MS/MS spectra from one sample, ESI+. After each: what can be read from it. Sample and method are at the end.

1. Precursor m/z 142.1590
55.0547, 38 (C4H7+ (C5H13N lost)); 57.0703, 15 (C4H9+ (C5H11N lost)); 60.9581, 9; 69.0701, 82 (C5H9+ (C4H11N lost)); 79.0179, 15; 83.0856, 52 (C6H11+ (C3H9N lost)); 88.0232, 14; 118.9676, 11; 120.0234, 38; 142.1589, 100 (precursor)
Call: Ion formula C9H20N+; adduct and structure open. RT 261 s.

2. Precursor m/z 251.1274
57.0339, 14 (C3H5O+ (C11H14O3 lost)); 69.0450, 14; 117.0546, 100 (C5H9O3+ (C9H10O lost)); 209.1174, 12 (C12H17O3+ (C2H2O lost))
Call: Ion formula C14H19O4+; adduct and structure open. RT 274 s.
Ranked candidates for C14H18O4 [M+H]+: (2-benzyl-2-methyl-1,3-dioxolan-4-yl)methyl acetate, CC(=O)OCC1COC(C)(Cc2ccccc2)O1, p=0.10 | [2-(1-phenylethyl)-1,3-dioxolan-4-yl]methyl acetate, CC(=O)OCC1COC(C(C)c2ccccc2)O1, p=0.07 | other, p=0.83

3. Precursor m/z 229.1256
55.0183, 6 (C3H3O+ (C9H18OS lost)); 55.0548, 13 (C4H7+ (C8H14O2S lost)); 67.0545, 57 (C5H7+ (C7H14O2S lost)); 69.0702, 9 (C5H9+ (C7H12O2S lost)); 73.0108, 7 (C3H5S+ (C9H16O2 lost)); 79.0544, 9 (C6H7+ (C6H14O2S lost)); 81.0700, 100 (C6H9+ (C6H12O2S lost)); 87.0264, 65 (C4H7S+ (C8H14O2 lost)); 101.0419, 19 (C5H9S+ (C7H12O2 lost)); 123.1168, 7 (C9H15+ (C3H6O2S lost))
Call: Ion formula C12H21O2S+; adduct and structure open. RT 260 s.

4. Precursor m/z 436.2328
57.0339, 9 (C3H5O+); 117.0544, 100 (C5H9O3+); 135.0802, 60 (C9H11O+); 173.0956, 19 (C12H13O+); 191.1063, 5 (C12H15O2+); 209.1172, 85 (C12H17O3+); 251.1271, 21 (C14H19O4+ (C9H15NO3 lost))
Call: C23H34NO7+; most likely C23H30O7 as [M+NH4]+. No structure assigned. Likely class: Benzene and substituted derivatives. RT 274 s.
Ranked candidates for C23H30O7 [M+NH4]+: CC(=O)OCC(O)COc1ccc(C(C)(C)c2ccc(OCC(O)CO)cc2)cc1 (in silico), p=0.20 | CC(=O)OC(CO)COc1ccc(C(C)(C)c2ccc(OCC(O)CO)cc2)cc1 (in silico), p=0.04 | other, p=0.76

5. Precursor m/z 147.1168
67.0545, 4 (C5H7+ (C6H8 lost)); 79.0544, 5 (C6H7+ (C5H8 lost)); 91.0541, 32 (C7H7+ (C4H8 lost)); 105.0698, 76 (C8H9+ (C3H6 lost)); 119.0855, 53 (C9H11+ (C2H4 lost)); 122.0193, 5; 123.9642, 12; 124.0148, 17; 130.0287, 5; 147.1167, 100 (precursor)
Call: Ion formula C11H15+; adduct and structure open. RT 254 s.

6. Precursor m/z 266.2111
93.0697, 1 (C7H9+ (C9H19NO2 lost)); 110.0963, 2 (C7H12N+ (C9H16O2 lost)); 135.1039, 2; 151.0990, 2; 152.1066, 1 (C9H14NO+ (C7H14O lost)); 154.0861, 19 (C8H12NO2+ (C8H16 lost)); 220.2056, 15 (C15H26N+ (CH2O2 lost)); 248.2006, 29 (C16H26NO+ (H2O lost)); 249.2040, 1; 266.2112, 100 (precursor)
Call: Ion formula C16H28NO2+; adduct and structure open. RT 271 s.

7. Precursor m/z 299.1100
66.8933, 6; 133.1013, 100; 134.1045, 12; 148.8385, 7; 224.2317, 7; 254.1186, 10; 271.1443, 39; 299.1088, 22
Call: Unassigned. RT 242 s.

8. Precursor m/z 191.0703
91.0853, 2; 105.0697, 2 (C8H9+ (C3H2O3 lost)); 133.0645, 3 (C9H9O+ (C2H2O2 lost)); 135.0802, 2 (C9H11O+ (C2O2 lost)); 148.0518, 26 (C9H8O2+•); 149.0227, 2 (C8H5O3+ (C3H6 lost)); 163.0751, 23 (C10H11O2+ (CO lost)); 167.9515, 1; 176.0461, 3 (C10H8O3+•); 191.0702, 100 (precursor)
Call: Ion formula C11H11O3+; adduct and structure open. Likely class: Cinnamic acids and derivatives. RT 252 s.

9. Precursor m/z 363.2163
67.0544, 6 (C5H7+); 81.0700, 8 (C6H9+); 121.1011, 6 (C9H13+); 123.0439, 43 (C7H7O2+); 149.0596, 50 (C9H9O2+); 163.0752, 100 (C10H11O2+); 164.0781, 5; 177.0906, 13 (C11H13O2+ (C10H18O3 lost)); 317.2096, 8; 363.2152, 10 (precursor)
Call: Ion formula C21H31O5+; adduct and structure open. RT 272 s.

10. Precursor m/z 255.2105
81.0698, 3 (C6H9+ (C13H18 lost)); 105.0696, 5 (C8H9+ (C11H18 lost)); 131.0853, 3 (C10H11+ (C9H16 lost)); 145.1012, 11 (C11H13+ (C8H14 lost)); 147.1164, 7 (C11H15+ (C8H12 lost)); 159.1166, 14 (C12H15+ (C7H12 lost)); 173.1320, 11 (C13H17+ (C6H10 lost)); 199.1480, 14 (C15H19+ (C4H8 lost)); 213.1632, 3 (C16H21+ (C3H6 lost)); 255.2105, 100 (precursor)
Call: Ion formula C19H27+; adduct and structure open. RT 272 s.

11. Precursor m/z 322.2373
197.0123, 5; 272.2007, 10 (C18H26NO+ (CH6O2 lost)); 304.2263, 100 (C19H30NO2+ (H2O lost)); 305.2296, 11; 322.2376, 32 (precursor)
Call: C19H32NO3+; most likely C19H31NO3 as [M+H]+. No structure assigned. RT 262 s.

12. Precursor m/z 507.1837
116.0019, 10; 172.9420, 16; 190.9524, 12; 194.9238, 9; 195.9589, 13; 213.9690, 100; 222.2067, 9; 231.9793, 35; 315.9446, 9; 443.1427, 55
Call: Unassigned. RT 253 s.

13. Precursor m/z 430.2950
76.0395, 54 (C2H6NO2+); 158.0813, 35 (C7H12NO3+ from *C(C)CCC(=O)NCC(=O)O); 199.1478, 22 (C15H19+); 209.1325, 42 (C16H17+); 213.1636, 29 (C16H21+); 227.1432, 30 (C16H19O+); 319.2417, 59 (C24H31+ (C2H9NO4 lost)); 337.2520, 79 (C24H33O+ (C2H7NO3 lost)); 412.2844, 100 (C26H38NO3+ (H2O lost)); 413.2870, 20
Call: Neutral formula C26H43NO6 ([M+H-2H2O]+); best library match glycocholic acid, SMILES CC(CCC(=O)NCC(=O)O)C1CCC2C3C(O)CC4CC(O)CCC4(C)C3CC(O)C12C. RT 270 s.

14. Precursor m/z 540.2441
109.9203, 5; 137.1790, 6; 243.1383, 13 (C16H19O2+); 283.1683, 100 (C19H23O2+); 284.1723, 8; 347.1838, 41 (C20H27O5+ (C6H11NO6 lost)); 459.2011, 10 (C25H31O8+ (CH7NO3 lost)); 500.8499, 7
Call: C26H38NO11+; most likely C26H34O11 as [M+NH4]+. No structure assigned. RT 245 s.

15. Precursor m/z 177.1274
81.0702, 17 (C6H9+ (C6H8O lost)); 91.0543, 19 (C7H7+ (C5H10O lost)); 93.0698, 24 (C7H9+ (C5H8O lost)); 95.0491, 9 (C6H7O+ (C6H10 lost)); 97.0649, 15 (C6H9O+ (C6H8 lost)); 102.0549, 28; 119.0493, 20 (C8H7O+ (C4H10 lost)); 119.0854, 26 (C9H11+ (C3H6O lost)); 159.1167, 33 (C12H15+ (H2O lost)); 177.1271, 100 (precursor)
Call: Ion formula C12H17O+; adduct and structure open. RT 248 s.

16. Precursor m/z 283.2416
95.0857, 12 (C7H11+ (C14H20 lost)); 107.0854, 5 (C8H11+ (C13H20 lost)); 119.0854, 12 (C9H11+ (C12H20 lost)); 147.1162, 14 (C11H15+ (C10H16 lost)); 159.1170, 6 (C12H15+ (C9H16 lost)); 173.1326, 6 (C13H17+ (C8H14 lost)); 175.1477, 6 (C13H19+ (C8H12 lost)); 187.1483, 12 (C14H19+ (C7H12 lost)); 201.1641, 6 (C15H21+ (C6H10 lost)); 283.2415, 100 (precursor)
Call: Ion formula C21H31+; adduct and structure open. RT 268 s.
Ranked candidates for C21H34O2 [M+H-2H2O]+: C=CC1CCC2C3C(O)CC4CC(O)CCC4(C)C3CCC12C, p=0.15 | C=CC1CCC2C3CCC4CC(O)CCC4(C)C3CC(O)C12C, p=0.09 | other, p=0.76

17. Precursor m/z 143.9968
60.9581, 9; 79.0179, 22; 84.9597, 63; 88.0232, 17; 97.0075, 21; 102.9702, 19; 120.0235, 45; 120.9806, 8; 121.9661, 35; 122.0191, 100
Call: Unassigned. RT 269 s.

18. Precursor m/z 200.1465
57.0703, 23 (C4H9+ (C7H13NS lost)); 69.0702, 23 (C5H9+ (C6H13NS lost)); 74.0061, 11 (C2H4NS+ (C9H18 lost)); 74.0965, 50 (C4H12N+ (C7H10S lost)); 81.0701, 10 (C6H9+ (C5H13NS lost)); 83.0856, 10 (C6H11+ (C5H11NS lost)); 116.0527, 73 (C5H10NS+ (C6H12 lost)); 117.9593, 13; 154.1588, 8 (C10H20N+ (CH2S lost)); 200.1462, 100 (precursor)
Call: Ion formula C11H22NS+; adduct and structure open. RT 263 s.
Ranked candidates for C11H21NS [M+H]+: S=C1CCCCCCCCCCN1 (in silico), p=0.06 | 1-isothiocyanatodecane, CCCCCCCCCCN=C=S, p=0.05 | other, p=0.89

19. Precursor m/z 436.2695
290.2106, 61 (C18H28NO2+ (C6H10O4 lost)); 291.2138, 4; 418.2587, 7 (C24H36NO5+ (H2O lost)); 436.2690, 100 (precursor)
Call: C24H38NO6+; most likely C24H37NO6 as [M+H]+. No structure assigned. RT 242 s.

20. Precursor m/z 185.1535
67.0545, 61 (C5H7+ (C6H14O2 lost)); 71.0494, 31 (C4H7O+ (C7H14O lost)); 81.0699, 27 (C6H9+ (C5H12O2 lost)); 84.9596, 26; 85.0648, 24 (C5H9O+ (C6H12O lost)); 93.0699, 32 (C7H9+ (C4H12O2 lost)); 107.0854, 36 (C8H11+ (C3H10O2 lost)); 109.1011, 100 (C8H13+ (C3H8O2 lost)); 149.1324, 36 (C11H17+ (2 H2O lost)); 185.1533, 47 (precursor)
Call: Level 3: related to the [M+H-H2O]+ ion of 3-hydroxy-4-decenoic acid, CCCCCC=CC(O)CC(=O)O, with +CH4 (+16.0313 Da). That gives C11H21O2+. The link is tentative. RT 260 s.

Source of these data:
Sample origin: Homo sapiens
Acquired on: Q Exactive
Clinical group: sleep deprivation
Extract: methanol-water (4:1)
Material: blood plasma
Sampling clock time: 5:20
Time: Visit1
Method: C18 positive mode Q Exactive
Dataset: ONR Primary - Human-Plasma
